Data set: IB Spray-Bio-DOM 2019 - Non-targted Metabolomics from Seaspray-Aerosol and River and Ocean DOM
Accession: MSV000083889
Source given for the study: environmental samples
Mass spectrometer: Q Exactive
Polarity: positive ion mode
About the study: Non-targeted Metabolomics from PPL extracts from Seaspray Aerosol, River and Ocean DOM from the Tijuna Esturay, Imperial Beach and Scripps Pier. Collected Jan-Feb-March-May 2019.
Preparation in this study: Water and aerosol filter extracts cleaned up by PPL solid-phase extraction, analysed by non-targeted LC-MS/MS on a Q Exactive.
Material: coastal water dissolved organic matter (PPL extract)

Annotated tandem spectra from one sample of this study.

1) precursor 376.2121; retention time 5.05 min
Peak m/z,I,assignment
81.070,14,C6H9+
93.070,27,C7H9+
107.085,41,C8H11+
109.065,22,C7H9O+
153.091,22,C9H13O2+
167.070,15,C9H11O3+
206.118,166,C12H16NO2+
263.091,16,C14H15O5+
281.102,18,
295.118,24,
309.096,16,
313.128,14,
323.149,14,
332.222,51,C20H30NO3+ (CO2 lost)
341.123,17,
358.129,14,
358.203,92,C21H28NO4+ (H2O lost)
376.211,1000,C21H30NO5+ (precursor)
Call: Likely formula C21H29NO5 ([M+H]+, ion C21H30NO5+).

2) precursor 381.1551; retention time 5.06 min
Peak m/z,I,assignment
109.065,625,C7H9O+
119.086,568,C9H11+
123.081,573,C8H11O+
133.101,603,
145.102,647,
157.101,827,C12H13+
161.096,643,
171.117,626,C13H15+
173.096,671,C12H13O+
215.107,655,C14H15O2+
229.122,837,C15H17O2+
257.118,845,C16H17O3+
271.133,852,C17H19O3+
299.128,921,C18H19O4+ (CH6O4 lost)
317.139,1000,C18H21O5+ (CH2O2 + H2O lost)
345.134,977,C19H21O6+ (2 H2O lost)
363.144,993,C19H23O7+ (H2O lost)
381.157,743,C19H25O8+ (precursor)
Call: The ion is C19H25O8+.

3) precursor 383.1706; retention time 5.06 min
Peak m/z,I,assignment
95.049,391,C6H7O+
105.070,397,C8H9+
107.086,387,C8H11+
109.065,472,C7H9O+
117.055,1000,C5H9O3+
119.085,467,C9H11+
123.080,409,C8H11O+
157.101,453,C12H13+
159.081,422,C11H11O+
171.117,390,C13H15+
173.096,519,C12H13O+
185.097,396,C13H13O+
189.090,506,C12H13O2+
241.123,397,C16H17O2+
301.143,602,C18H21O4+ (CH6O4 lost)
319.155,509,C18H23O5+ (CH2O2 + H2O lost)
347.149,540,C19H23O6+ (2 H2O lost)
365.162,487,
Call: Likely formula C19H26O8 ([M+H]+, ion C19H27O8+).

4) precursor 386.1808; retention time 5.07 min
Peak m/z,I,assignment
107.086,269,C8H11+
109.065,276,C7H9O+
227.107,269,C15H15O2+
245.118,266,C15H17O3+
263.128,262,C15H19O4+
273.113,285,C16H17O4+
277.144,316,C16H21O4+
287.128,446,C17H19O4+ (CH9NO4 lost)
291.123,345,C16H19O5+ (C2H9NO3 lost)
305.138,764,C17H21O5+ (CH7NO3 lost)
315.122,264,C18H19O5+ (H9NO3 lost)
323.149,451,C17H23O6+ (CH5NO2 lost)
333.133,818,C18H21O6+ (2 H2O + NH3 lost)
333.170,350,
351.106,265,
351.144,1000,C18H23O7+ (H2O + NH3 lost)
351.182,266,
369.155,503,C18H25O8+ (NH3 lost)
Call: Likely formula C18H24O8 ([M+NH4]+, ion C18H28NO8+).

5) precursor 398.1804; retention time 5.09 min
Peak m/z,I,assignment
75.044,245,C3H7O2+
97.065,225,C6H9O+
99.044,317,C5H7O2+
113.060,206,C6H9O2+
125.060,558,C7H9O2+
157.086,331,C8H13O3+
187.097,1000,C9H15O4+
215.106,220,C14H15O2+
266.107,226,
289.144,238,C17H21O4+
299.128,276,C18H19O4+ (CH9NO4 lost)
303.122,216,
317.139,480,C18H21O5+ (CH7NO3 lost)
335.149,334,C18H23O6+ (CH5NO2 lost)
345.133,315,C19H21O6+ (2 H2O + NH3 lost)
345.170,221,
363.144,695,C19H23O7+ (H2O + NH3 lost)
381.155,474,C19H25O8+ (NH3 lost)
Call: Likely formula C19H24O8 ([M+NH4]+, ion C19H28NO8+).
